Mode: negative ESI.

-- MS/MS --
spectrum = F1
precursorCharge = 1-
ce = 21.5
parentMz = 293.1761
71.012 -> 8;
134.894 -> 5;
200.858 -> 44;
220.147 -> 13 <C14H20O2-•>;
221.155 -> 71 <C14H21O2- (loss of C3H4O2)>;
236.105 -> 100 <C13H16O4-•>;
260.879 -> 9;
293.177 -> 45 <C17H25O4- (precursor)>
-> Ion C17H25O4-, likely [M-H]- of C17H26O4; structure open. Estimated probability 0.98. Retention time: 480 s.
Candidates for C17H26O4 [M-H]-, with the chance of each: CC(C)(C)C1=CC(O)(CCC(=O)O)C=C(C(C)(C)C)C1=O: 36%; CCOC(=O)C1=CC(O)(C(C)(C)C)C(=O)C(C(C)(C)C)=C1: 4%; (3,5-ditert-butyl-4-hydroxyphenyl) 3-hydroxypropanoate, CC(C)(C)c1cc(OC(=O)CCO)cc(C(C)(C)C)c1O: 4%; none of these: 56%

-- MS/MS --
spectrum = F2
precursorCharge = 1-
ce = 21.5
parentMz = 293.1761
70.910 -> 17;
71.012 -> 7;
83.107 -> 3;
134.893 -> 3;
200.858 -> 17;
220.146 -> 8;
221.154 -> 68 <C14H21O2- (loss of C3H4O2)>;
236.105 -> 100 <C13H16O4-•>;
293.177 -> 50 <C17H25O4- (precursor)>
-> Ion C17H25O4-, likely [M-H]- of C17H26O4; structure open. Estimated probability 0.97. Retention time: 409 s.
Candidates for C17H26O4 [M-H]-, with the chance of each: CC(C)(C)C1=CC(O)(CCC(=O)O)C=C(C(C)(C)C)C1=O: 36%; CCOC(=O)C1=CC(O)(C(C)(C)C)C(=O)C(C(C)(C)C)=C1: 4%; (3,5-ditert-butyl-4-hydroxyphenyl) 3-hydroxypropanoate, CC(C)(C)c1cc(OC(=O)CCO)cc(C(C)(C)C)c1O: 4%; none of these: 56%

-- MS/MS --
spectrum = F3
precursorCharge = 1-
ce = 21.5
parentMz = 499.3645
71.056 -> 3;
99.007 -> 12;
111.080 -> 5;
125.096 -> 71;
160.871 -> 3;
169.086 -> 5;
187.097 -> 38 <C9H15O4->;
225.111 -> 4;
229.108 -> 4 <C11H17O5->;
243.124 -> 70 <C12H19O5->;
247.119 -> 4 <C11H19O6->;
255.233 -> 87 <C16H31O2->;
261.134 -> 60 <C12H21O6->;
269.249 -> 5 <C17H33O2->;
348.358 -> 3;
499.364 -> 100 <C28H51O7- (precursor)>
-> The ion is C28H51O7-. Estimated probability 1.00. Retention time: 434 s.

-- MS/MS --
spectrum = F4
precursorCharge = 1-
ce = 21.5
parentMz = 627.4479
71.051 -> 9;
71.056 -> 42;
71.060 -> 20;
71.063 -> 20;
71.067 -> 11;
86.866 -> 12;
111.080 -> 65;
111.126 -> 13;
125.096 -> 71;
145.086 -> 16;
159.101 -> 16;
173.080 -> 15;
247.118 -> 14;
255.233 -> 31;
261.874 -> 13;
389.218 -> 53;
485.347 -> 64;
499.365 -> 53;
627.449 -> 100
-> Unknown. Retention time: 493 s.

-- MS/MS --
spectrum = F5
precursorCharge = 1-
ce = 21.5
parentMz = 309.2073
50.003 -> 6;
66.947 -> 6;
70.039 -> 28;
70.043 -> 36;
138.089 -> 6;
155.107 -> 21 <C9H15O2->;
158.975 -> 8;
159.976 -> 10;
171.102 -> 26 <C9H15O3->;
193.123 -> 10 <C12H17O2->;
195.139 -> 8 <C12H19O2->;
265.217 -> 10 <C17H29O2- (loss of CO2)>;
279.958 -> 7;
291.196 -> 77 <C18H27O3- (loss of H2O)>;
309.208 -> 100 <C18H29O4- (precursor)>
-> Ion C18H29O4-, likely [M-H]- of C18H30O4; structure open. Estimated probability 0.92. Retention time: 455 s.

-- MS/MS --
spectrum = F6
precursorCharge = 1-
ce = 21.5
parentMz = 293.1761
71.012 -> 7;
200.859 -> 29;
220.147 -> 8;
221.154 -> 54 <C14H21O2- (loss of C3H4O2)>;
236.105 -> 100 <C13H16O4-•>;
293.177 -> 47 <C17H25O4- (precursor)>
-> Ion C17H25O4-, likely [M-H]- of C17H26O4; structure open. Estimated probability 0.98. Retention time: 364 s.
Candidates for C17H26O4 [M-H]-, with the chance of each: CC(C)(C)C1=CC(O)(CCC(=O)O)C=C(C(C)(C)C)C1=O: 36%; CCOC(=O)C1=CC(O)(C(C)(C)C)C(=O)C(C(C)(C)C)=C1: 4%; (3,5-ditert-butyl-4-hydroxyphenyl) 3-hydroxypropanoate, CC(C)(C)c1cc(OC(=O)CCO)cc(C(C)(C)C)c1O: 4%; none of these: 56%

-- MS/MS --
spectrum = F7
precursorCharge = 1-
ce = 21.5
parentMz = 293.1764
71.012 -> 8;
133.855 -> 4;
134.893 -> 7;
173.897 -> 3;
194.015 -> 4;
200.859 -> 31;
220.146 -> 8;
221.154 -> 72 <C14H21O2- (loss of C3H4O2)>;
236.105 -> 100 <C13H16O4-•>;
260.877 -> 6;
293.176 -> 43 <C17H25O4- (precursor)>
-> Ion C17H25O4-, likely [M-H]- of C17H26O4; structure open. Estimated probability 0.98. Retention time: 341 s.
Candidates for C17H26O4 [M-H]-, with the chance of each: CC(C)(C)C1=CC(O)(CCC(=O)O)C=C(C(C)(C)C)C1=O: 36%; CCOC(=O)C1=CC(O)(C(C)(C)C)C(=O)C(C(C)(C)C)=C1: 4%; (3,5-ditert-butyl-4-hydroxyphenyl) 3-hydroxypropanoate, CC(C)(C)c1cc(OC(=O)CCO)cc(C(C)(C)C)c1O: 4%; none of these: 56%

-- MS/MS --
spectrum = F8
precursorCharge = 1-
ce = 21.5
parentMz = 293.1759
51.949 -> 4;
71.012 -> 11;
100.901 -> 3;
134.894 -> 9;
200.858 -> 30;
220.147 -> 8;
221.154 -> 64 <C14H21O2- (loss of C3H4O2)>;
236.105 -> 100 <C13H16O4-•>;
260.877 -> 5;
290.094 -> 4;
293.177 -> 49 <C17H25O4- (precursor)>
-> Ion C17H25O4-, likely [M-H]- of C17H26O4; structure open. Estimated probability 0.97. Retention time: 375 s.
Candidates for C17H26O4 [M-H]-, with the chance of each: CC(C)(C)C1=CC(O)(CCC(=O)O)C=C(C(C)(C)C)C1=O: 36%; CCOC(=O)C1=CC(O)(C(C)(C)C)C(=O)C(C(C)(C)C)=C1: 4%; (3,5-ditert-butyl-4-hydroxyphenyl) 3-hydroxypropanoate, CC(C)(C)c1cc(OC(=O)CCO)cc(C(C)(C)C)c1O: 4%; none of these: 56%

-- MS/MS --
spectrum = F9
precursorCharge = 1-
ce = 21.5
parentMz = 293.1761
71.012 -> 6;
109.113 -> 4;
109.892 -> 4;
126.994 -> 4;
134.893 -> 4;
154.866 -> 4;
200.858 -> 28;
220.147 -> 10 <C14H20O2-•>;
221.154 -> 60 <C14H21O2- (loss of C3H4O2)>;
236.105 -> 100 <C13H16O4-•>;
260.879 -> 7;
293.177 -> 49 <C17H25O4- (precursor)>
-> Ion C17H25O4-, likely [M-H]- of C17H26O4; structure open. Estimated probability 0.97. Retention time: 420 s.
Candidates for C17H26O4 [M-H]-, with the chance of each: CC(C)(C)C1=CC(O)(CCC(=O)O)C=C(C(C)(C)C)C1=O: 36%; CCOC(=O)C1=CC(O)(C(C)(C)C)C(=O)C(C(C)(C)C)=C1: 4%; (3,5-ditert-butyl-4-hydroxyphenyl) 3-hydroxypropanoate, CC(C)(C)c1cc(OC(=O)CCO)cc(C(C)(C)C)c1O: 4%; none of these: 56%

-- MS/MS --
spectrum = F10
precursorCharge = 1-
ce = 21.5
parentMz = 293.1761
70.063 -> 8;
70.067 -> 35;
71.012 -> 7;
135.001 -> 4;
200.858 -> 34;
220.146 -> 9;
221.154 -> 59 <C14H21O2- (loss of C3H4O2)>;
236.105 -> 100 <C13H16O4-•>;
293.177 -> 45 <C17H25O4- (precursor)>
-> Ion C17H25O4-, likely [M-H]- of C17H26O4; structure open. Estimated probability 0.95. Retention time: 467 s.
Candidates for C17H26O4 [M-H]-, with the chance of each: CC(C)(C)C1=CC(O)(CCC(=O)O)C=C(C(C)(C)C)C1=O: 35%; CCOC(=O)C1=CC(O)(C(C)(C)C)C(=O)C(C(C)(C)C)=C1: 4%; (3,5-ditert-butyl-4-hydroxyphenyl) 3-hydroxypropanoate, CC(C)(C)c1cc(OC(=O)CCO)cc(C(C)(C)C)c1O: 4%; none of these: 57%

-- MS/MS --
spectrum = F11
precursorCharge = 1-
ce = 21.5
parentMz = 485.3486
53.003 -> 8 <C3HO->;
97.064 -> 11;
104.893 -> 9;
111.080 -> 69;
131.830 -> 10;
173.081 -> 40 <C8H13O4->;
229.108 -> 94 <C11H17O5->;
247.118 -> 84 <C11H19O6->;
255.233 -> 100 <C16H31O2->;
322.015 -> 11;
482.366 -> 10;
485.349 -> 92 <C27H49O7- (precursor)>
-> The ion is C27H49O7-. Class: Glycerolipids. Estimated probability 0.99. Retention time: 403 s.

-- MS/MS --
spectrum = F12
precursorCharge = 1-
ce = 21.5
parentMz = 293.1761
69.969 -> 13;
71.012 -> 9;
200.858 -> 21;
220.147 -> 8;
221.154 -> 69 <C14H21O2- (loss of C3H4O2)>;
236.105 -> 100 <C13H16O4-•>;
236.130 -> 4;
293.177 -> 47 <C17H25O4- (precursor)>
-> Ion C17H25O4-, likely [M-H]- of C17H26O4; structure open. Estimated probability 0.97. Retention time: 386 s.
Candidates for C17H26O4 [M-H]-, with the chance of each: CC(C)(C)C1=CC(O)(CCC(=O)O)C=C(C(C)(C)C)C1=O: 36%; CCOC(=O)C1=CC(O)(C(C)(C)C)C(=O)C(C(C)(C)C)=C1: 4%; (3,5-ditert-butyl-4-hydroxyphenyl) 3-hydroxypropanoate, CC(C)(C)c1cc(OC(=O)CCO)cc(C(C)(C)C)c1O: 4%; none of these: 56%

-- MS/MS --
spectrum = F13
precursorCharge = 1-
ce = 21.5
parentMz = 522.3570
58.041 -> 5;
105.941 -> 3;
196.037 -> 6;
199.851 -> 3;
209.201 -> 3;
226.087 -> 3;
253.904 -> 4;
257.819 -> 3;
325.312 -> 85 <C21H41O2->;
458.142 -> 3;
522.357 -> 100 <C26H53NO7P- (precursor)>
-> [M-H]- of LPE 21:0, C26H54NO7P (rule-based lipid annotation). Branching and the place of the chain on the backbone are not determined. Retention time: 490 s.

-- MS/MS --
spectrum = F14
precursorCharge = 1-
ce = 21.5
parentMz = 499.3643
75.987 -> 5;
91.025 -> 6;
99.007 -> 10;
125.096 -> 65;
187.097 -> 26 <C9H15O4->;
243.124 -> 43 <C12H19O5->;
255.233 -> 69 <C16H31O2->;
261.134 -> 45 <C12H21O6->;
263.195 -> 6;
269.109 -> 8;
439.253 -> 6;
499.363 -> 100 <C28H51O7- (precursor)>
-> The ion is C28H51O7-. Class: Glycerolipids. Estimated probability 1.00. Retention time: 411 s.

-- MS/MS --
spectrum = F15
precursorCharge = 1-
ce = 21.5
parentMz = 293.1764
200.859 -> 23;
220.146 -> 11 <C14H20O2-•>;
221.154 -> 59 <C14H21O2- (loss of C3H4O2)>;
225.083 -> 5;
236.105 -> 100 <C13H16O4-•>;
236.129 -> 4;
260.878 -> 5;
293.176 -> 43 <C17H25O4- (precursor)>
-> Ion C17H25O4-, likely [M-H]- of C17H26O4; structure open. Estimated probability 0.98. Retention time: 491 s.
Candidates for C17H26O4 [M-H]-, with the chance of each: CC(C)(C)C1=CC(O)(CCC(=O)O)C=C(C(C)(C)C)C1=O: 36%; CCOC(=O)C1=CC(O)(C(C)(C)C)C(=O)C(C(C)(C)C)=C1: 4%; (3,5-ditert-butyl-4-hydroxyphenyl) 3-hydroxypropanoate, CC(C)(C)c1cc(OC(=O)CCO)cc(C(C)(C)C)c1O: 4%; none of these: 56%

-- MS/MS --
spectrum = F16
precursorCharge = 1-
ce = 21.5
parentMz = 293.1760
70.879 -> 13;
70.883 -> 9;
134.893 -> 7;
200.858 -> 37;
220.147 -> 8;
221.154 -> 57 <C14H21O2- (loss of C3H4O2)>;
236.105 -> 100 <C13H16O4-•>;
260.878 -> 5;
293.176 -> 38 <C17H25O4- (precursor)>
-> Ion C17H25O4-, likely [M-H]- of C17H26O4; structure open. Estimated probability 0.96. Retention time: 352 s.
Candidates for C17H26O4 [M-H]-, with the chance of each: CC(C)(C)C1=CC(O)(CCC(=O)O)C=C(C(C)(C)C)C1=O: 36%; CCOC(=O)C1=CC(O)(C(C)(C)C)C(=O)C(C(C)(C)C)=C1: 4%; (3,5-ditert-butyl-4-hydroxyphenyl) 3-hydroxypropanoate, CC(C)(C)c1cc(OC(=O)CCO)cc(C(C)(C)C)c1O: 4%; none of these: 56%

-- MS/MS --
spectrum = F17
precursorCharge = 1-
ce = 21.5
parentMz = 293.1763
69.879 -> 24;
71.012 -> 8;
103.942 -> 3;
124.050 -> 4;
200.859 -> 20;
220.147 -> 7;
221.154 -> 56 <C14H21O2- (loss of C3H4O2)>;
236.105 -> 100 <C13H16O4-•>;
293.176 -> 39 <C17H25O4- (precursor)>
-> Ion C17H25O4-, likely [M-H]- of C17H26O4; structure open. Estimated probability 0.97. Retention time: 456 s.
Candidates for C17H26O4 [M-H]-, with the chance of each: CC(C)(C)C1=CC(O)(CCC(=O)O)C=C(C(C)(C)C)C1=O: 36%; CCOC(=O)C1=CC(O)(C(C)(C)C)C(=O)C(C(C)(C)C)=C1: 4%; (3,5-ditert-butyl-4-hydroxyphenyl) 3-hydroxypropanoate, CC(C)(C)c1cc(OC(=O)CCO)cc(C(C)(C)C)c1O: 4%; none of these: 56%

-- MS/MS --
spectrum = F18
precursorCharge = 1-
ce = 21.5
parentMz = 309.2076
113.921 -> 9;
155.107 -> 12 <C9H15O2->;
158.975 -> 16;
167.163 -> 9;
209.118 -> 12 <C12H17O3->;
259.718 -> 8;
291.197 -> 72 <C18H27O3- (loss of H2O)>;
309.207 -> 100 <C18H29O4- (precursor)>
-> The ion is C18H29O4-. Estimated probability 0.97. Retention time: 442 s.

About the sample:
Organism: Solanum lycopersicum
Mass spectrometer: Thermo Q Exactive Plus Orbitrap
Method: C30 reversed phase, negative mode
Strain: Moneymaker
Treatment: control (no waterlogging)
Material: roots
Extract: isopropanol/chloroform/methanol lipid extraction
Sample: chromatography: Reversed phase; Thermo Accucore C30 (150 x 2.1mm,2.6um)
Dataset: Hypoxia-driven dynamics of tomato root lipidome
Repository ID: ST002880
